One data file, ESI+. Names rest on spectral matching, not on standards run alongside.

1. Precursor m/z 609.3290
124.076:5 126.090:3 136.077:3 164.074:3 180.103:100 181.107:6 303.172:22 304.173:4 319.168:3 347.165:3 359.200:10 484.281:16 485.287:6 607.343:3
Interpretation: C33H45N4O7+; most likely C33H44N4O7 as [M+H]+. No structure assigned. Class: Tetrapyrroles and derivatives. Estimated probability 0.96. RT 267 s.
Ranked candidates for C33H44N4O7 [M+H]+: 22% CCC1=C(C)C(Cc2[nH]c(Cc3[nH]c(CC4NC(=O)C(C)=C4CCO)c(C)c3CCC(=O)O)c(CCC(=O)O)c2C)NC1=O; 5% CC=C1C(=O)NC(Cc2[nH]c(Cc3[nH]c(=CC4NC(=O)C(C)C4CC)c(=CO)c3CCC(=O)O)c(CCC(=O)O)c2C)C1C; 4% CCC1C(=O)NC(Cc2[nH]c(Cc3[nH]c(C=C4NC(=O)C(C)C4CC)c(C)c3CCC(=O)O)c(CCC(=O)O)c2C)C1=CO; 3% CC=C1C(=O)NC(Cc2[nH]c(Cc3[nH]c(C=C4C(CC)C(C)C5(O)ON45)c(C)c3CCC(=O)O)c(CCC(=O)O)c2C)C1C; 66% other
Assigned peaks: 484.281 C27H38N3O5+; 359.200 C20H27N2O4+; 303.172 C17H23N2O3+; 180.103 C10H14NO2+; 124.076 C7H10NO+

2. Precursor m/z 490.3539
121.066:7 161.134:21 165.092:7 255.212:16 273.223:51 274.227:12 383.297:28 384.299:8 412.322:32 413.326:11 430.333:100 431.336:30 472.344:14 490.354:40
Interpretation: C29H48NO5+; most likely C29H47NO5 as [M+H]+. No structure assigned. Estimated probability 0.94. RT 280 s.
Ranked candidates for C29H47NO5 [M+H]+: 15% CC(=O)OC1CC(CO)CNC12OC1CC3C4CCC5CC(O)CCC5(C)C4CCC3(C)C1C2C (in silico); 3% CC(=O)OC1CCC2(C)C(CCC3C2CCC2(C)C3CC3OC4(NCC(CO)CC4O)C(C)C32)C1 (in silico); 82% other
Assigned peaks: 490.354 precursor; 472.344 C29H46NO4+; 430.333 C27H44NO3+; 412.322 C27H42NO2+; 383.297 C26H39O2+; 273.223 C19H29O+; 255.212 C19H27+; 165.092 C10H13O2+; 161.134 C12H17+; 121.066 C8H9O+

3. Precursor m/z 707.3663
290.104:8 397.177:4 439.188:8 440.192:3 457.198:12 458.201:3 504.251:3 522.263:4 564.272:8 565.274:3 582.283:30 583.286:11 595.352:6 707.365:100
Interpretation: C40H45F2N8O2+ fits the precursor and fragments; [M+H]+ of C40H44F2N8O2. Structure not assigned. RT 291 s.
Assigned peaks: 707.365 precursor; 582.283 C33H34F2N7O+; 397.177 C28H23F2+

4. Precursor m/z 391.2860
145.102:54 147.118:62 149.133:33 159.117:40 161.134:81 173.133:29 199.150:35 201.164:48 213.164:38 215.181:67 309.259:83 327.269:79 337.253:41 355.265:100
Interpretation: [M+H]+, C24H38O4, C1CC2CC(O)CCC2(C)C2CC(=O)C3(C)C(C(C)CCC(=O)O)CCC3C12, 12-Ketolithocholic acid [level 2]. RT 326 s.
Assigned peaks: 355.265 C24H35O2+; 337.253 C24H33O+; 327.269 C23H35O+; 309.259 C23H33+; 215.181 C16H23+; 213.164 C16H21+; 201.164 C15H21+; 199.150 C15H19+; 173.133 C13H17+; 161.134 C12H17+; 159.117 C12H15+; 149.133 C11H17+; 147.118 C11H15+; 145.102 C11H13+

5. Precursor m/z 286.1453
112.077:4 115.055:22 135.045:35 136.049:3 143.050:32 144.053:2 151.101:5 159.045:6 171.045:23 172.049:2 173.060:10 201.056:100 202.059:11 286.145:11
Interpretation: C17H19NO3, seen as [M+H]+. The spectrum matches Piperine, O=C(C=CC=Cc1ccc2c(c1)OCO2)N1CCCCC1 (MSI level 2). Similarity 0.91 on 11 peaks. RT 329 s.
Assigned peaks: 286.145 precursor; 201.056 C12H9O3+ (piece *C(=O)C=CC=Cc1ccc2c(c1)OCO2); 173.060 C11H9O2+ (piece *C=CC=Cc1ccc2c(c1)OCO2); 171.045 C11H7O2+; 159.045 C10H7O2+; 143.050 C10H7O+; 135.045 C8H7O2+; 115.055 C9H7+; 112.077 C6H10NO+ (piece *C(=O)N1CCCCC1)

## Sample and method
Species: Homo sapiens
Instrument: maXis
Preparation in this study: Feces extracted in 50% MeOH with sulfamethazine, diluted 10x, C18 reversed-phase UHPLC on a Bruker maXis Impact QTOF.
Material: feces
Clinical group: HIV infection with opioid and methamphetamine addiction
Method: C18 RP-UHPLC, Bruker maXis Impact
Treatment: no buffer
Extract: 50% methanol
Data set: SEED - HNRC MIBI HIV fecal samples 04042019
Tags: CMI, SEED, HIV, fecal, Human
Repository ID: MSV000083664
